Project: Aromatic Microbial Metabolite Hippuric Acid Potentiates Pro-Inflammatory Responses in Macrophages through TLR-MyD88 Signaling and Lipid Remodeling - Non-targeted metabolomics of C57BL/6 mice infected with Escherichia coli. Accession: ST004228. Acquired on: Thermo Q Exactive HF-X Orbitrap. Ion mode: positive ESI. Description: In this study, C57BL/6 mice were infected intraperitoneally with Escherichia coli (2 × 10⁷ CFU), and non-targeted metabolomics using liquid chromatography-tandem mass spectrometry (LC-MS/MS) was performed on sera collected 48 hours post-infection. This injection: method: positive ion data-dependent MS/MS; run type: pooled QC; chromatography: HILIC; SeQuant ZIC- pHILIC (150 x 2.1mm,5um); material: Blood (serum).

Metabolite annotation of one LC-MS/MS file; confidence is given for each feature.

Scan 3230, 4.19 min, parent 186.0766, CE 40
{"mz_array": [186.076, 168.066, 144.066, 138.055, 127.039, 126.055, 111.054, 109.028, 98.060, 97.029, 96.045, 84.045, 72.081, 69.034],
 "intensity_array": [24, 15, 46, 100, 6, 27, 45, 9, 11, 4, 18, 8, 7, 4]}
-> The ion is C8H12NO4+. Class: Organooxygen compounds.
Peak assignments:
m/z 69.034 C4H5O+
m/z 72.081 C4H10N+
m/z 84.045 C4H6NO+
m/z 96.045 C5H6NO+ (loss of C3H6O3)
m/z 98.060 C5H8NO+ (loss of C3H4O3)
m/z 109.028 C6H5O2+ (loss of C2H7NO2)
m/z 126.055 C6H8NO2+ (loss of C2H4O2)
m/z 127.039 C6H7O3+ (loss of C2H5NO)
m/z 138.055 C7H8NO2+ (loss of CH4O2)
m/z 144.066 C6H10NO3+ (loss of C2H2O)
m/z 168.066 C8H10NO3+ (loss of H2O)
m/z 186.076 C8H12NO4+ (precursor)
Possible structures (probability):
30% N-acetylglucosamine, CC(=O)NC1C(O)OC(CO)C(O)C1O as [M+H-2H2O]+
13% N-Acetyl-D-Mannosamine, CC(=O)NC(C=O)C(O)C(O)C(O)CO as [M+H-2H2O]+
9% CC(=O)NC1C2OCC(O2)C(O)C1O as [M+H-H2O]+
8% 2-Acetamidoglucal, CC(=O)NC1=COC(CO)C(O)C1O as [M+H-H2O]+
6% CC(=O)NC1=CC(O)C(CO)OC1O as [M+H-H2O]+
34% something else

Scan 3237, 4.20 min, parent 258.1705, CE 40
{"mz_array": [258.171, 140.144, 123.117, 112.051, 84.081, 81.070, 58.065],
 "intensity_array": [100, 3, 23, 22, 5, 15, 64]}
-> Ion C13H24NO4+, likely [M+H]+ of C13H23NO4; structure open.
Peak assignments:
m/z 58.065 C3H8N+
m/z 81.070 C6H9+
m/z 84.081 C5H10N+
m/z 123.117 C9H15+
m/z 140.144 C9H18N+
m/z 258.171 C13H24NO4+ (precursor)
Possible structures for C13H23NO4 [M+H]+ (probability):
39% 4-oxo-4-(2,2,6,6-tetramethylpiperidin-4-yl)oxybutanoic acid, CC1(C)CC(OC(=O)CCC(=O)O)CC(C)(C)N1
7% COC(=O)CC(=O)OC1CC(C)(C)NC(C)(C)C1
54% something else

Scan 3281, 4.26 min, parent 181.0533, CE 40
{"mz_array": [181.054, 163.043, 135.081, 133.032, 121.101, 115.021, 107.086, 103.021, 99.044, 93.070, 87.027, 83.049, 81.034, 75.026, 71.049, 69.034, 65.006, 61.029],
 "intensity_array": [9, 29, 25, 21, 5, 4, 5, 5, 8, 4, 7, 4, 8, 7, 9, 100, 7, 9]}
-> Ion C6H13O4S+, likely [M+H]+ of C6H12O4S; structure open.
Peak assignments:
m/z 61.029 C2H5O2+
m/z 65.006 CH5OS+
m/z 69.034 C4H5O+
m/z 71.049 C4H7O+
m/z 75.026 C3H7S+
m/z 81.034 C5H5O+
m/z 83.049 C5H7O+ (loss of CH6O3S)
m/z 87.027 C4H7S+ (loss of C2H6O4)
m/z 99.044 C5H7O2+ (loss of CH6O2S)
m/z 103.021 C4H7OS+ (loss of C2H6O3)
m/z 115.021 C5H7OS+ (loss of CH6O3)
m/z 133.032 C5H9O2S+ (loss of CH4O2)
m/z 163.043 C6H11O3S+ (loss of H2O)
m/z 181.054 C6H13O4S+ (precursor)
Possible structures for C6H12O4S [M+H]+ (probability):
7% C[S+]([O-])C=CC(O)C(O)CO (in silico)
4% 5-(hydroxymethyl)-3-methylsulfanyloxolane-2,4-diol, CSC1C(O)OC(CO)C1O
3% 2-(hydroxymethyl)-4-methylsulfanyloxolane-3,4-diol, CSC1(O)COC(CO)C1O
86% something else

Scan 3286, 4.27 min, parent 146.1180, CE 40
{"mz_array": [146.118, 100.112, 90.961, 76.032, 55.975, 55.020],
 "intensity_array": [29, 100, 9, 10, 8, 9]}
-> The ion is C7H16NO2+. Class: Carboxylic acids and derivatives.
Peak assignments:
m/z 100.112 C6H14N+ (loss of CH2O2)
m/z 146.118 C7H16NO2+ (precursor)

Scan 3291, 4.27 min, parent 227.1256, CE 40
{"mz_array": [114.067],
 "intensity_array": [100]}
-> The ion is C8H15N6O2+.
Peak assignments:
m/z 114.067 C4H8N3O+

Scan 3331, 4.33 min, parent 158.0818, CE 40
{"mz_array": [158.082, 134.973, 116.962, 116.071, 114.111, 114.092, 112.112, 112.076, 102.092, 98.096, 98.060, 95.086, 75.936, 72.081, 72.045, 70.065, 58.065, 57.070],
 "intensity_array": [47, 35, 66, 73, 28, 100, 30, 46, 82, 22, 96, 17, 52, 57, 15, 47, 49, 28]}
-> The ion is C7H12NO3+.
Peak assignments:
m/z 57.070 C4H9+
m/z 58.065 C3H8N+
m/z 70.065 C4H8N+ (loss of C3H4O3)
m/z 72.045 C3H6NO+ (loss of C4H6O2)
m/z 72.081 C4H10N+ (loss of C3H2O3)
m/z 98.060 C5H8NO+ (loss of C2H4O2)
m/z 102.092 C5H12NO+ (loss of C2O2)
m/z 112.076 C6H10NO+ (loss of CH2O2)
m/z 114.092 C6H12NO+ (loss of CO2)
m/z 116.071 C5H10NO2+ (loss of C2H2O)
m/z 158.082 C7H12NO3+ (precursor)

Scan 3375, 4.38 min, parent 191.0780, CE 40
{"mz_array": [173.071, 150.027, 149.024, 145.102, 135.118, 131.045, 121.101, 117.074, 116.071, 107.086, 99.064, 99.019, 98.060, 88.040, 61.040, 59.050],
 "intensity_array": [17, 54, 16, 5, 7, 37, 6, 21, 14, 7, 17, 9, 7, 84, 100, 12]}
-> Ion C5H11N4O4+, likely [M+H]+ of C5H10N4O4; structure open. Class: Carboxylic acids and derivatives.
Peak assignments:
m/z 59.050 C3H7O+
m/z 88.040 C3H6NO2+
m/z 99.019 C3H3N2O2+ (loss of C2H8N2O2)
m/z 131.045 C4H7N2O3+ (loss of CH4N2O)
Possible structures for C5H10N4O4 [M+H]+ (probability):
21% 2,2-bis(carbamoylamino)propanoic acid, CC(NC(N)=O)(NC(N)=O)C(=O)O
5% NC(=O)NC(CC(=O)O)NC(N)=O (in silico)
74% something else

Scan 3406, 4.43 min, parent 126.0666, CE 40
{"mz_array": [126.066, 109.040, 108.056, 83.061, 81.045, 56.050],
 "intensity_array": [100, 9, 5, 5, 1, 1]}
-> Putatively 5-methylcytosine (C5H7N3O, [M+H]+): Cc1cnc(=O)[nH]c1N. (Organoheterocyclic compounds / Diazines).
Peak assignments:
m/z 56.050 C3H6N+ (loss of C2H2N2O)
m/z 81.045 C4H5N2+ (loss of CH3NO)
m/z 83.061 C4H7N2+ (loss of HNCO)
m/z 108.056 C5H6N3+ (loss of H2O)
m/z 109.040 C5H5N2O+ (loss of NH3)
m/z 126.066 C5H8N3O+ (precursor)

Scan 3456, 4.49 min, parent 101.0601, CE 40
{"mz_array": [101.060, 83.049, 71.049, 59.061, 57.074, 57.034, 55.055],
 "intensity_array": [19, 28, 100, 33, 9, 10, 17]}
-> The ion is C5H9O2+. May be an in-source fragment.
Peak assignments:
m/z 55.055 C4H7+ (loss of CH2O2)
m/z 57.034 C3H5O+ (loss of C2H4O)
m/z 71.049 C4H7O+ (loss of CH2O)
m/z 83.049 C5H7O+ (loss of H2O)
m/z 101.060 C5H9O2+ (precursor)

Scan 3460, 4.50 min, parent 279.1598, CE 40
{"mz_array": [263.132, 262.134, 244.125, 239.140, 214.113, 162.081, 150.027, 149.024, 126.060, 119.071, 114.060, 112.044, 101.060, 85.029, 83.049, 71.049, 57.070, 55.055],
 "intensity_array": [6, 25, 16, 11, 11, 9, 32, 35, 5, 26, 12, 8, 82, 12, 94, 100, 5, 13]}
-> The ion is C16H23O4+.
Peak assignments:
m/z 55.055 C4H7+
m/z 57.070 C4H9+
m/z 71.049 C4H7O+
m/z 83.049 C5H7O+
m/z 85.029 C4H5O2+
m/z 101.060 C5H9O2+
m/z 119.071 C5H11O3+
m/z 149.024 C8H5O3+

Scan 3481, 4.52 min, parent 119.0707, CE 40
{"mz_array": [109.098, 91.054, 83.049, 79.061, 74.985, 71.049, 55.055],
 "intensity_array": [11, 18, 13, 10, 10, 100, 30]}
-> The ion is C5H11O3+. May be an in-source fragment.
Peak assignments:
m/z 55.055 C4H7+ (loss of CH2O2 + H2O)
m/z 71.049 C4H7O+ (loss of CH4O2)
m/z 83.049 C5H7O+ (loss of 2 H2O)

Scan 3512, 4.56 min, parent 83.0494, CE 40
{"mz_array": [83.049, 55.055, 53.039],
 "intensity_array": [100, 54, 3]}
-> The ion is C5H7O+.
Peak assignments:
m/z 53.039 C4H5+ (loss of CH2O)
m/z 55.055 C4H7+ (loss of CO)
m/z 83.049 C5H7O+ (precursor)
Possible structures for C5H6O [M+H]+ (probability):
5% 1-methylcycloprop-2-ene-1-carbaldehyde, CC1(C=O)C=C1
5% 3-methylcyclopropene-1-carbaldehyde, CC1C=C1C=O
4% 2-methylcycloprop-2-ene-1-carbaldehyde, CC1=CC1C=O
3% 2-Methylfuran, Cc1ccco1
83% something else

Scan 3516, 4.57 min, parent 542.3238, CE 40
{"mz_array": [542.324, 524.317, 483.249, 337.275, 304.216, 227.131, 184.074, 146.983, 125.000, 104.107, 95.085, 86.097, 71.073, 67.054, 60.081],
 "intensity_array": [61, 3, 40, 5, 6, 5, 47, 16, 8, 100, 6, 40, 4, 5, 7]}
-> Ion C26H50NNaO7P+, likely [M+Na]+ of C26H50NO7P; structure open. Class: Glycerophospholipids. This ion alone may not settle the call.
Peak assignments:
m/z 60.081 C3H10N+
m/z 67.054 C5H7+
m/z 86.097 C5H12N+
m/z 95.085 C7H11+
m/z 104.107 C5H14NO+
m/z 146.983 C2H5NaO4P+
m/z 337.275 C21H37O3+
m/z 483.249 C23H41NaO7P+ (loss of C3H9N)
m/z 542.324 C26H50NNaO7P+ (precursor)

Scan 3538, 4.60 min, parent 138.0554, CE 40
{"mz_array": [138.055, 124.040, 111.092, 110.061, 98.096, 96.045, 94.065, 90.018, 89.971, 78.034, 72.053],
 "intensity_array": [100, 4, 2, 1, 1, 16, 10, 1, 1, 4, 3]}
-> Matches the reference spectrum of Homarine. Formula C7H7NO2, ion [M+H]+, structure C[n+]1ccccc1C(=O)[O-]. (Organoheterocyclic compounds / Pyridines and derivatives).
Peak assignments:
m/z 78.034 C5H4N+ (loss of C2H4O2)
m/z 94.065 C6H8N+ (loss of CO2)
m/z 96.045 C5H6NO+ (loss of C2H2O)
m/z 110.061 C6H8NO+ (loss of CO)
m/z 124.040 C6H6NO2+ (loss of CH2)
m/z 138.055 C7H8NO2+ (precursor)

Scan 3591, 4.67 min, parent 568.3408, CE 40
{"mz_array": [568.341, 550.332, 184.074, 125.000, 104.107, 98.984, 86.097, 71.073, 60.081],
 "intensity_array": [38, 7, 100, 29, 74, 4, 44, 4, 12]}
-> Fragments are those of a lysophosphatidylcholine. Mass fits LPC 22:6, C30H50NO7P, as [M+H]+.
Peak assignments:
m/z 60.081 C3H10N+
m/z 86.097 C5H12N+
m/z 104.107 C5H14NO+
m/z 125.000 C2H6O4P+
m/z 184.074 C5H15NO4P+
m/z 550.332 C30H49NO6P+ (loss of H2O)
m/z 568.341 C30H51NO7P+ (precursor)

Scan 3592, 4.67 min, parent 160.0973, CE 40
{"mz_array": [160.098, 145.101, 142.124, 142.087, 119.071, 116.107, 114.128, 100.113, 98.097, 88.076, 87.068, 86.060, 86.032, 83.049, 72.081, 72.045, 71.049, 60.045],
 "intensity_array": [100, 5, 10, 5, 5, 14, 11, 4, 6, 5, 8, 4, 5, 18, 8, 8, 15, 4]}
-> Ion C7H14NO3+, likely [M+H]+ of C7H13NO3; structure open.
Peak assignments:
m/z 60.045 C2H6NO+
m/z 71.049 C4H7O+ (loss of C3H7NO2)
m/z 72.045 C3H6NO+ (loss of C4H8O2)
m/z 72.081 C4H10N+ (loss of C3H4O3)
m/z 83.049 C5H7O+ (loss of C2H7NO2)
m/z 86.060 C4H8NO+ (loss of C3H6O2)
m/z 88.076 C4H10NO+ (loss of C3H4O2)
m/z 98.097 C6H12N+ (loss of CH2O3)
m/z 116.107 C6H14NO+ (loss of CO2)
m/z 119.071 C5H11O3+ (loss of C2H3N)
m/z 142.087 C7H12NO2+ (loss of H2O)
m/z 160.098 C7H14NO3+ (precursor)

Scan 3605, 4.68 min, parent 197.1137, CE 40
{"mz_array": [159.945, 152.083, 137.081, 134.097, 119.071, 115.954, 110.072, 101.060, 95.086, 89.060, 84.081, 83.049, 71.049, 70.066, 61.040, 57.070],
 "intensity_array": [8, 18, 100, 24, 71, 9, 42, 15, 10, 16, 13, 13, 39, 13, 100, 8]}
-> Best ion formula, uncertain: C6H17N2O5+.
Peak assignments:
m/z 57.070 C4H9+
m/z 70.066 C4H8N+
m/z 71.049 C4H7O+
m/z 83.049 C5H7O+
m/z 84.081 C5H10N+
m/z 89.060 C4H9O2+
m/z 101.060 C5H9O2+ (loss of CH8N2O3)
m/z 119.071 C5H11O3+ (loss of CH6N2O2)
m/z 137.081 C5H13O4+ (loss of CH4N2O)

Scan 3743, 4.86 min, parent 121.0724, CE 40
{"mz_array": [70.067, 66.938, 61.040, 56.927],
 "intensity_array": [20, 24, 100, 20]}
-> The ion is C2H9N4O2+.

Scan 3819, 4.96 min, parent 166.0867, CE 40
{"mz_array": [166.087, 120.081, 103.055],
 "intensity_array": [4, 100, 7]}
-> [M+H]+ of Phenylalanine (C9H11NO2); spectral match. NC(Cc1ccccc1)C(=O)O. Class: Organic acids and derivatives / Carboxylic acids and derivatives.
Peak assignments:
m/z 103.055 C8H7+ (loss of CH5NO2)
m/z 120.081 C8H10N+ (loss of CH2O2)
m/z 166.087 C9H12NO2+ (precursor)

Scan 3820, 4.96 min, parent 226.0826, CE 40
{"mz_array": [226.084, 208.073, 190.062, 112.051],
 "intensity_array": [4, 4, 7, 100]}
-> The ion is C9H12N3O4+.
Peak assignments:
m/z 112.051 C4H6N3O+
m/z 190.062 C9H8N3O2+ (loss of 2 H2O)
m/z 226.084 C9H12N3O4+ (precursor)

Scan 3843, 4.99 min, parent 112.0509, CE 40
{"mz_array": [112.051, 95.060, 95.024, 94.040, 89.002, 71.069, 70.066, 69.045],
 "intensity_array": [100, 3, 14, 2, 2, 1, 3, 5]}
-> The ion is C4H6N3O+. Class: Diazines. May be an in-source fragment.
Peak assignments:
m/z 69.045 C3H5N2+ (loss of HNCO)
m/z 94.040 C4H4N3+ (loss of H2O)
m/z 95.024 C4H3N2O+ (loss of NH3)
m/z 112.051 C4H6N3O+ (precursor)

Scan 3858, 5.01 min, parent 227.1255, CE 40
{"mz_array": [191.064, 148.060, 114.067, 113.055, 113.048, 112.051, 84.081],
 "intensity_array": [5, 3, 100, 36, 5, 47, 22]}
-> The ion is C8H15N6O2+.
Peak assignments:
m/z 84.081 C5H10N+
m/z 112.051 C4H6N3O+
m/z 114.067 C4H8N3O+

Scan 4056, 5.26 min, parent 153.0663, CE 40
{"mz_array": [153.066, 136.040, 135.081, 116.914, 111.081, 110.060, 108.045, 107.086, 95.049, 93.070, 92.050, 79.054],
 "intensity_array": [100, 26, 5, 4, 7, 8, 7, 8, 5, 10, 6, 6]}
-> Ion C7H9N2O2+, likely [M+H]+ of C7H8N2O2; structure open. Class: Pyridines and derivatives.
Peak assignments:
m/z 79.054 C6H7+ (loss of CH2N2O2)
m/z 92.050 C6H6N+ (loss of CH3NO2)
m/z 95.049 C6H7O+ (loss of CH2N2O)
m/z 108.045 C6H6NO+ (loss of CH3NO)
m/z 110.060 C6H8NO+ (loss of HNCO)
m/z 136.040 C7H6NO2+ (loss of NH3)
m/z 153.066 C7H9N2O2+ (precursor)
Possible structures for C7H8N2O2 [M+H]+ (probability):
22% N1-Methyl-4-pyridone-3-carboxamide, Cn1ccc(=O)c(C(N)=O)c1
9% 5-methyl-4-oxo-3H-pyridine-3-carboxamide, CC1=CN=CC(C(N)=O)C1=O
4% 3-Amino-4-hydroxybenzamide, NC(=O)c1ccc(O)c(N)c1
3% 6-methyl-4-oxo-1H-pyridine-3-carboxamide, Cc1cc(=O)c(C(N)=O)c[nH]1
3% 5-amino-2-hydroxybenzamide, NC(=O)c1cc(N)ccc1O
59% something else

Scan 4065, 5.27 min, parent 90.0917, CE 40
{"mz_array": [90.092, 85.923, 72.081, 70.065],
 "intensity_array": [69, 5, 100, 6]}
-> Ion C4H12NO+, likely [M+H]+ of C4H11NO; structure open.
Peak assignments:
m/z 72.081 C4H10N+ (loss of H2O)
m/z 90.092 C4H12NO+ (precursor)
Possible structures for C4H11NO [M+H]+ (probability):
41% Dimethylethanolamine, CN(C)CCO
9% 2-(ethylamino)ethanol, CCNCCO
9% N-methylpropan-1-amine oxide, CCC[NH+](C)[O-]
41% something else

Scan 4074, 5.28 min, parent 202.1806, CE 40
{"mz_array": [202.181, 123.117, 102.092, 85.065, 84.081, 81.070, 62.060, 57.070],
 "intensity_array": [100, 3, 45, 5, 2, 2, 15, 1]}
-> [M+H]+ of 4-Hydroxy-1-(2-hydroxyethyl)-2,2,6,6-tetramethylpiperidine (C11H23NO2); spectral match. CC1(C)CC(O)CC(C)(C)N1CCO.
Peak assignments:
m/z 62.060 C2H8NO+
m/z 81.070 C6H9+
m/z 84.081 C5H10N+ tetrahydropyridinium (piperidine type)
m/z 85.065 C5H9O+
m/z 102.092 C5H12NO+
m/z 123.117 C9H15+ (loss of C2H9NO2)
m/z 202.181 C11H24NO2+ (precursor)

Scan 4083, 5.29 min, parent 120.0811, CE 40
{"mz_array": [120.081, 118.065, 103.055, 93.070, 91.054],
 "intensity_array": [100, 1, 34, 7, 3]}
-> The ion is C8H10N+. May be an in-source fragment.
Peak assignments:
m/z 91.054 C7H7+ (loss of CH3N)
m/z 93.070 C7H9+ (loss of HCN)
m/z 103.055 C8H7+ (loss of NH3)
m/z 120.081 C8H10N+ (precursor)

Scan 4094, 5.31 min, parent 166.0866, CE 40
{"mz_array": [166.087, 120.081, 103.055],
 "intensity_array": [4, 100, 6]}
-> Phenylalanine, C9H11NO2, [M+H]+, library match (level 2). SMILES NC(Cc1ccccc1)C(=O)O. (Carboxylic acids and derivatives).
Peak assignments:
m/z 103.055 C8H7+ (loss of CH5NO2)
m/z 120.081 C8H10N+ (loss of CH2O2)
m/z 166.087 C9H12NO2+ (precursor)

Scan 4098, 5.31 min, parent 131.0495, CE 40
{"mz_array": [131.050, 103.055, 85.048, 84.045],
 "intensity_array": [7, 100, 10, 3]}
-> The ion is C9H7O+.
Peak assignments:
m/z 103.055 C8H7+ (loss of CO)
m/z 131.050 C9H7O+ (precursor)
Possible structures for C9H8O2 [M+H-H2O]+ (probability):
30% Cinnamic acid, O=C(O)C=Cc1ccccc1
70% something else

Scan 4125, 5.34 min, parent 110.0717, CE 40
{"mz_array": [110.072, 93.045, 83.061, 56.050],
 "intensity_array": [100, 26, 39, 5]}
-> The ion is C5H8N3+. May be an in-source fragment.
Peak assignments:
m/z 56.050 C3H6N+ (loss of C2H2N2)
m/z 83.061 C4H7N2+ (loss of HCN)
m/z 93.045 C5H5N2+ (loss of NH3)
m/z 110.072 C5H8N3+ (precursor)
